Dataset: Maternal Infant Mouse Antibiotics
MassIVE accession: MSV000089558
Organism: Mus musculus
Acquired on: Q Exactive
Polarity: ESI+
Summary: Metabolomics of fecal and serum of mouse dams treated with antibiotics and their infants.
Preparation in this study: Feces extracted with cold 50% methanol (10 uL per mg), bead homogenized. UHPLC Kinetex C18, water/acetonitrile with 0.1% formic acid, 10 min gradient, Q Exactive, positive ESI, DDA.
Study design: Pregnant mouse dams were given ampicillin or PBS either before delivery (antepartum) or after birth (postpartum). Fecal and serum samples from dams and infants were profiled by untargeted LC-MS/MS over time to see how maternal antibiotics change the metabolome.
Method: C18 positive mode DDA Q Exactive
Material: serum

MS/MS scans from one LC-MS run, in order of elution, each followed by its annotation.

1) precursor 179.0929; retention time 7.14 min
137.0824: 100 [C6H9N4+ loss of C2H2O]
95.0605: 24 [C5H7N2+ loss of C3H4N2O]
179.0930: 16 [C8H11N4O+ precursor]
136.0871: 16 [C7H10N3+ loss of HNCO]
139.0980: 15
110.0714: 14 [C5H8N3+ loss of C3H3NO]
138.1029: 13
161.0826: 10 [C8H9N4+ loss of H2O]
96.0555: 8 [C4H6N3+ loss of C4H5NO]
119.0492: 8
97.0762: 8 [C5H9N2+ loss of C3H2N2O]
122.0715: 8 [C6H8N3+ loss of C2H3NO]
112.0871: 6 [C5H10N3+ loss of C3HNO]
111.0919: 6 [C6H11N2+ loss of C2N2O]
134.0715: 6 [C7H8N3+ loss of CH3NO]
138.0664: 6 [C6H8N3O+ loss of C2H3N]
120.0559: 6 [C6H6N3+ loss of C2H5NO]
138.0856: 6
116.9721: 5
59.0609: 5 [C2H7N2+]
68.0498: 5 [C4H6N+]
73.0288: 4
70.0656: 4 [C4H8N+]
135.1171: 4
97.0398: 4 [C4H5N2O+ loss of C4H6N2]
Annotation: Composition C8H11N4O+; not identified further.

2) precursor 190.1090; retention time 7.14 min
149.0824: 100 [C7H9N4+ loss of C2H3N]
190.1088: 58 [C9H12N5+ precursor]
108.9043: 42
149.9310: 39
151.0980: 27 [C7H11N4+ loss of C2HN]
109.0763: 22 [C6H9N2+ loss of C3H3N3]
148.0871: 20 [C8H10N3+ loss of CH2N2]
122.0714: 20 [C6H8N3+ loss of C3H4N2]
163.0980: 20 [C8H11N4+ loss of HCN]
110.0714: 20 [C5H8N3+ loss of C4H4N2]
121.9663: 18
167.0065: 17
150.0901: 16 [C7H10N4+•]
175.0980: 15
150.1028: 15 [C8H12N3+ loss of CN2]
67.0295: 14 [C3H3N2+]
125.0824: 13 [C5H9N4+ loss of C4H3N]
111.0791: 12
71.0495: 11
173.0825: 11 [C9H9N4+ loss of NH3]
80.0497: 11 [C5H6N+]
119.0495: 10
124.0870: 10 [C6H10N3+ loss of C3H2N2]
59.0609: 10 [C2H7N2+]
126.0663: 10
81.0449: 10 [C4H5N2+]
107.0604: 9 [C6H7N2+ loss of C3H5N3]
108.0558: 9 [C5H6N3+ loss of C4H6N2]
Annotation: Composition C9H12N5+; not identified further.

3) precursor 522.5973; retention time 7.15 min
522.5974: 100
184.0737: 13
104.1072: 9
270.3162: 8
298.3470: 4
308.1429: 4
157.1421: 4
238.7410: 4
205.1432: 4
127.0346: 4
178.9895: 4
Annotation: No confident match or formula.

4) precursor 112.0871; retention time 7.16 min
112.0871: 100 [C5H10N3+ precursor]
70.0655: 20 [C4H8N+ loss of CH2N2]
71.0607: 16 [C3H7N2+ loss of C2H3N]
69.0451: 14 [C3H5N2+ loss of C2H5N]
95.0605: 11 [C5H7N2+ loss of NH3]
96.0809: 8
85.0762: 7 [C4H9N2+ loss of HCN]
58.0657: 4 [C3H8N+ loss of C2H2N2]
68.0499: 4 [C4H6N+ loss of CH4N2]
83.0606: 3 [C4H7N2+ loss of CH3N]
110.0715: 3
56.0501: 3 [C3H6N+ loss of C2H4N2]
54.0344: 2 [C3H4N+ loss of C2H6N2]
59.0609: 2 [C2H7N2+ loss of C3H3N]
58.0531: 1
89.0021: 1
94.0653: 1
88.0044: 1
97.0635: 1
84.0558: 1 [C3H6N3+ loss of C2H4]
Annotation: Composition C5H10N3+; not identified further.

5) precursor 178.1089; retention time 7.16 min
137.0824: 100 [C6H9N4+ loss of C2H3N]
178.1093: 25 [C8H12N5+ precursor]
95.0605: 24 [C5H7N2+ loss of C3H5N3]
136.0871: 21 [C7H10N3+ loss of CH2N2]
110.0715: 17 [C5H8N3+ loss of C3H4N2]
161.0824: 15 [C8H9N4+ loss of NH3]
119.0493: 14
96.0558: 12 [C4H6N3+ loss of C4H6N2]
120.0559: 8 [C6H6N3+ loss of C2H6N2]
97.0762: 7 [C5H9N2+ loss of C3H3N3]
139.0980: 6 [C6H11N4+ loss of C2HN]
58.0657: 6 [C3H8N+]
68.0499: 6 [C4H6N+]
111.0918: 5 [C6H11N2+ loss of C2HN3]
97.0398: 5
138.1026: 5 [C7H12N3+ loss of CN2]
124.0872: 5 [C6H10N3+ loss of C2H2N2]
112.0870: 4 [C5H10N3+ loss of C3H2N2]
151.0980: 4 [C7H11N4+ loss of HCN]
138.0856: 4
122.0715: 4 [C6H8N3+ loss of C2H4N2]
162.1028: 4
109.0763: 4 [C6H9N2+ loss of C2H3N3]
Annotation: Composition C8H12N5+; not identified further.
